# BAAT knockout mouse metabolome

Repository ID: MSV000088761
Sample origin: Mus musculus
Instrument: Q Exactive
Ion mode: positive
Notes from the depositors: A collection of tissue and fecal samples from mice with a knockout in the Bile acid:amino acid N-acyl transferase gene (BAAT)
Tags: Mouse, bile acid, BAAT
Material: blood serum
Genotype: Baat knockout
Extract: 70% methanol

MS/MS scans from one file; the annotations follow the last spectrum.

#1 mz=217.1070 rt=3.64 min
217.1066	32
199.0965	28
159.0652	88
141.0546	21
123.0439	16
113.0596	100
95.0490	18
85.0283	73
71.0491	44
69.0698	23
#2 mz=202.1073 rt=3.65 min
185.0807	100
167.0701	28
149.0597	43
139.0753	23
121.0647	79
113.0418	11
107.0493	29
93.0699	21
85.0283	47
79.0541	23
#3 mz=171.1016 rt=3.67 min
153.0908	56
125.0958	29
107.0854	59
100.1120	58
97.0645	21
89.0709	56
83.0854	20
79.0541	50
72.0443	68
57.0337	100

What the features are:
1 (217.1070): Best ion formula, uncertain: C10H17O5+.
2 (202.1073): Ion formula C9H16NO4+; adduct and structure open.
3 (171.1016): Ion formula C9H15O3+; adduct and structure open.
